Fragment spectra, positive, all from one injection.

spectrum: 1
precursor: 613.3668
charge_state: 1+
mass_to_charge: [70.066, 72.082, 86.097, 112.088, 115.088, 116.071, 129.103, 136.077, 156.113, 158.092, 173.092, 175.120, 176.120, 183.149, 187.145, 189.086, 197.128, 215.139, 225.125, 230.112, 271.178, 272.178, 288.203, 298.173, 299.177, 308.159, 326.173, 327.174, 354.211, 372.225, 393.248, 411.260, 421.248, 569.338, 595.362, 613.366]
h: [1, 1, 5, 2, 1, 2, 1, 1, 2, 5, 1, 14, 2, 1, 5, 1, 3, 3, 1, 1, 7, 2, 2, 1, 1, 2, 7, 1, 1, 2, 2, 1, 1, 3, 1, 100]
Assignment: C27H49N8O8+; most likely C27H48N8O8 as [M+H]+. No structure assigned. Likely class: Polypeptides. Estimated probability 0.94. RT 3.3 min.

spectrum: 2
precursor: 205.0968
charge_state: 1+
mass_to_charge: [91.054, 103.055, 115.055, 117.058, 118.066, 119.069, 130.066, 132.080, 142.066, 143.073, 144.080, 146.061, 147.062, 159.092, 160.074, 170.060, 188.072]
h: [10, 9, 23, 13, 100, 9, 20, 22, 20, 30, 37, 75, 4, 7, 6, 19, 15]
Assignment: The precursor loses C2H5NO2 (glycine) to 130.066. Diagnostic: 130.066 indolylmethyl (quinolinium). Tryptophan, C11H12N2O2, [M+H]+, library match (level 2). SMILES c1ccc2[nH]cc(CC(N)C(=O)O)c2c1. RT 1.1 min.

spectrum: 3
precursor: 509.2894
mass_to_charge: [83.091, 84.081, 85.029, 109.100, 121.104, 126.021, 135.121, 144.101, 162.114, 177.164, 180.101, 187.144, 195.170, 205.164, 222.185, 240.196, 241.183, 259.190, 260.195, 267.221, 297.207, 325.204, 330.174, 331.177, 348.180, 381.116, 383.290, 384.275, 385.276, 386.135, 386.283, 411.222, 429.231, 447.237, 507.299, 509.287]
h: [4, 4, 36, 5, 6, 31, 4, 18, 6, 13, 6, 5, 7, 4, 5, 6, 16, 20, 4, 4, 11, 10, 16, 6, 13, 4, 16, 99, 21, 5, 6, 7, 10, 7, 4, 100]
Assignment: Unknown. RT 4.2 min.

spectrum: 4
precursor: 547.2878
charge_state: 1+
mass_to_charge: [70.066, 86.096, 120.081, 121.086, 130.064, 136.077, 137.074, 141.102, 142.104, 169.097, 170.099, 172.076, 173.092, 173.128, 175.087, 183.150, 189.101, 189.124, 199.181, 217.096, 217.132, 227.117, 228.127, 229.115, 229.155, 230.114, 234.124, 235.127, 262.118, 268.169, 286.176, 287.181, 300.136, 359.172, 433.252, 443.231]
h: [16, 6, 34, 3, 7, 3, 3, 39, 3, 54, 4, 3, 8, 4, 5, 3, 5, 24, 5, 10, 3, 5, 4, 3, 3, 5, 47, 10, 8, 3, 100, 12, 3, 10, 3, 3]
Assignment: C26H39N6O7+; most likely C26H38N6O7 as [M+H]+. No structure assigned. Estimated probability 0.98. RT 3.3 min.
Chance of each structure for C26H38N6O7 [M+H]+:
  23% CC(NC(=O)C1CCCN1C(=O)C(Cc1ccccc1)NC(=O)C(N)CC(N)=O)C(=O)NC(C(=O)O)C(C)C (in silico)
  77% other

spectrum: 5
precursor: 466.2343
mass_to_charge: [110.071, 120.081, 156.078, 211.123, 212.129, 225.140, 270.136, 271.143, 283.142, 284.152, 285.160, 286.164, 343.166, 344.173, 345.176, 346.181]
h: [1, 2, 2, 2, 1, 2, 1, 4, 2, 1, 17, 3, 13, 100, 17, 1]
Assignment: Not annotated. RT 3.9 min.

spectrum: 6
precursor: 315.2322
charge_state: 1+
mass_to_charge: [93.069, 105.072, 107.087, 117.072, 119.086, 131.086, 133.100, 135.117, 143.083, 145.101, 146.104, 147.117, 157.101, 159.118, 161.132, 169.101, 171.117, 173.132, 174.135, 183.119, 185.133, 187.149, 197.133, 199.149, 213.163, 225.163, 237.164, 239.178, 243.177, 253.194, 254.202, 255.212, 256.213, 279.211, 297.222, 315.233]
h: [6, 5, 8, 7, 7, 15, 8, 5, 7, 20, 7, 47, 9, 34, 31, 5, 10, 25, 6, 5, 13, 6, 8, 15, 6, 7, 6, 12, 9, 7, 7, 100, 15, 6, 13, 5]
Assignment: Composition C21H31O2+; not identified further. Likely class: Steroids and steroid derivatives. Estimated probability 1.00. RT 3.7 min.
Chance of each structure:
  30% 17alpha-hydroxypregnenolone, CC(=O)C1(O)CCC2C3CC=C4CC(O)CCC4(C)C3CCC21C as [M+H-H2O]+
  10% 5beta-pregn-11-ene-3,20-dione, CC(=O)C1CCC2C3CCC4CC(=O)CCC4(C)C3C=CC12C as [M+H]+
  60% other

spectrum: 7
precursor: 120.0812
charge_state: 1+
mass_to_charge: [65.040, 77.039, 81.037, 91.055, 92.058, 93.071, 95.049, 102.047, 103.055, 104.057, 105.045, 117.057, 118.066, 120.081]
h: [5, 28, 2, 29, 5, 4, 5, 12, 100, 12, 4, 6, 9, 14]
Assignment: Composition C8H10N+; not identified further. Estimated probability 1.00. RT 0.5 min.

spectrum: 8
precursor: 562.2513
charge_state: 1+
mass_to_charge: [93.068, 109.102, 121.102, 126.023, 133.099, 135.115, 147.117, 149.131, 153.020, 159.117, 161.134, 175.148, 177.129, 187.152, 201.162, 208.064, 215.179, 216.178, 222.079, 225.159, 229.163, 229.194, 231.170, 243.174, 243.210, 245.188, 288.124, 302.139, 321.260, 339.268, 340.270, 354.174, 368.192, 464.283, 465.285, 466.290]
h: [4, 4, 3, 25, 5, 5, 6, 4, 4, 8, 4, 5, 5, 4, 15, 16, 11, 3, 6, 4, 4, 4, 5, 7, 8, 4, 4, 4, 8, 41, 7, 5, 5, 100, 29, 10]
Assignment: Composition C26H44NO8S2+; not identified further. Estimated probability 0.99. RT 4.1 min.

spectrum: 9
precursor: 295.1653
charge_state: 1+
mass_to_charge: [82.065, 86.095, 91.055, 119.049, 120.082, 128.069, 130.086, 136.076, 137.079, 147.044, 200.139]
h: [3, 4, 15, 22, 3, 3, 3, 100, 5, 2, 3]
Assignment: Assigned ions: 136.076 C8H10NO+, 119.049 C8H7O+, 91.055 C7H7+. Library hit: H-Tyr-Leu-OH; C15H22N2O4; [M+H]+; CC(C)CC(NC(=O)C(N)Cc1ccc(O)cc1)C(=O)O. The spectrum does not separate it from H-Tyr-Ile-OH (CCC(C)C(NC(=O)C(N)Cc1ccc(O)cc1)C(=O)O). Class: Organic acids and derivatives > Carboxylic acids and derivatives. RT 2.4 min.

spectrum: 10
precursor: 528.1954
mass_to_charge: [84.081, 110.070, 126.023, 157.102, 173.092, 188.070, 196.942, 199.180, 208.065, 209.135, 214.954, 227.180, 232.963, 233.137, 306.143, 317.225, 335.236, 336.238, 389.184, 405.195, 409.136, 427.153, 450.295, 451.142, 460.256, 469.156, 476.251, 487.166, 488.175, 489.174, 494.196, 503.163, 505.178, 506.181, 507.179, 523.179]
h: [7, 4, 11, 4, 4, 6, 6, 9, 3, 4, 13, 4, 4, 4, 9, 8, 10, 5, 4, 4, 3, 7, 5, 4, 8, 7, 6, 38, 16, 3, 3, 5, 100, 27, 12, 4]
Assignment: Unknown. RT 3.7 min.

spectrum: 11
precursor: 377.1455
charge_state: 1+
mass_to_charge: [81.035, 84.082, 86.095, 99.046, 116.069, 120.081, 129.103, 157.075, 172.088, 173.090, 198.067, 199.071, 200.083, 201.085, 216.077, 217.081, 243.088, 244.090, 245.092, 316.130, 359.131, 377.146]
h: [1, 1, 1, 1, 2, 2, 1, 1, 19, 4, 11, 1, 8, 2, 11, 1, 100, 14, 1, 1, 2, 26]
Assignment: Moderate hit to Riboflavin, Cc1cc2nc3c(=O)[nH]c(=O)nc-3n(CC(O)C(O)C(O)CO)c2cc1C; C17H20N4O6 as [M+H]+. The formula is firmer than the structure. RT 3.0 min.

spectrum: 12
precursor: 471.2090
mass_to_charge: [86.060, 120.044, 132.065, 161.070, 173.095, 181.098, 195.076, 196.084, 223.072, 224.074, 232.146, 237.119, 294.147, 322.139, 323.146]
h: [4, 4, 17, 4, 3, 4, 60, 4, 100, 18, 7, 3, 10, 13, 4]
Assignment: Unassigned. RT 0.5 min.

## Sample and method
Organism: Acinonyx jubatus
Instrument: maXis
Material: feces
Method: C18 positive ESI maXis
Health: unhealthy
Treatment: original diet (Special Beef)
Study: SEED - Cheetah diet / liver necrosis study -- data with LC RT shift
